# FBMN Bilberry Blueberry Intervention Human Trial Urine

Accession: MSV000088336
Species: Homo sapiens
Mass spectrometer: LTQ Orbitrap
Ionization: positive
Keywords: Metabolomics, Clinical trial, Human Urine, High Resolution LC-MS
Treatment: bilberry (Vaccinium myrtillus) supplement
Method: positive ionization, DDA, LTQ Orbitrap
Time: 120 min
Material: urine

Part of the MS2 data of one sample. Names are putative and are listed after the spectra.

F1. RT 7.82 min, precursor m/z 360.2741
107.085:4 (C8H11+), 121.101:7 (C9H13+), 131.974:5,
131.985:3, 163.148:91 (C12H19+), 181.158:100 (C12H21O+),
197.131:4 (C15H17+), 197.154:3, 197.211:3,
199.169:45 (C12H23O2+), 200.028:4, 283.190:31 (C16H27O4+),
340.976:11, 342.879:4
F2. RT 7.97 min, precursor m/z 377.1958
120.092:11 (C9H12+•), 233.080:20 (C13H13O4+), 249.112:30 (C14H17O4+),
259.095:12 (C15H15O4+), 270.207:13, 277.107:99 (C15H17O5+),
287.164:12 (C18H23O3+), 331.190:100 (C20H27O4+), 333.169:25 (C19H25O5+),
340.974:32, 342.886:11, 349.200:86 (C20H29O5+),
352.918:12, 359.186:13 (C21H27O5+)
F3. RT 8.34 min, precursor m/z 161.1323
70.943:12, 70.945:14, 70.962:10,
70.967:12, 70.976:13, 70.988:8,
71.002:11, 71.019:12, 71.036:10,
91.054:12 (C7H7+), 105.070:43 (C8H9+), 119.085:100 (C9H11+),
132.007:8, 133.101:88 (C10H13+)
F4. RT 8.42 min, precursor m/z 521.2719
131.972:9, 197.066:9 (C6H13O7+), 197.137:8,
197.197:9, 200.026:10, 270.176:10,
340.975:26, 342.877:9, 345.240:100 (C20H34NaO3+),
352.879:7, 409.259:6 (C23H37O6+), 466.687:10,
474.957:7, 503.261:21 (C26H40NaO8+)
F5. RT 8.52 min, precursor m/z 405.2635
197.222:4, 200.027:3, 209.132:27 (C16H17+),
270.156:3, 293.191:3, 315.211:16 (C24H27+),
333.221:41 (C24H29O+), 340.975:7, 341.010:7,
342.880:3, 351.232:51 (C24H31O2+), 352.856:3,
369.242:100 (C24H33O3+), 387.253:10 (C24H35O4+)

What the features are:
F1 (360.2741): Composition C19H38NO5+; not identified further.
F2 (377.1958): Likely formula C21H28O6 ([M+H]+, ion C21H29O6+).
Ranked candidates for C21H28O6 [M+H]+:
picrasin B, COC1=C(C)C2CC(=O)OC3CC4C(C)CC(O)C(=O)C4(C)C(C1=O)C32C (0.29)
none of these (0.71)
F3 (161.1323): Composition C12H17+; not identified further.
F4 (521.2719): Composition C26H42NaO9+; not identified further.
F5 (405.2635): Likely formula C24H36O5 ([M+H]+, ion C24H37O5+). Class: Steroids and steroid derivatives.
Ranked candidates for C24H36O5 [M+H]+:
12alpha-hydroxy-3,7-diketocholanic acid, CC(CCC(=O)O)C1CCC2C3C(=O)CC4CC(=O)CCC4(C)C3CC(O)C12C (0.12)
3alpha,12alpha-Dihydroxy-6-oxo-5beta-chol-7-en-24-oic Acid, CC(CCC(=O)O)C1CCC2C3=CC(=O)C4CC(O)CCC4(C)C3CC(O)C21C (0.06)
none of these (0.82)
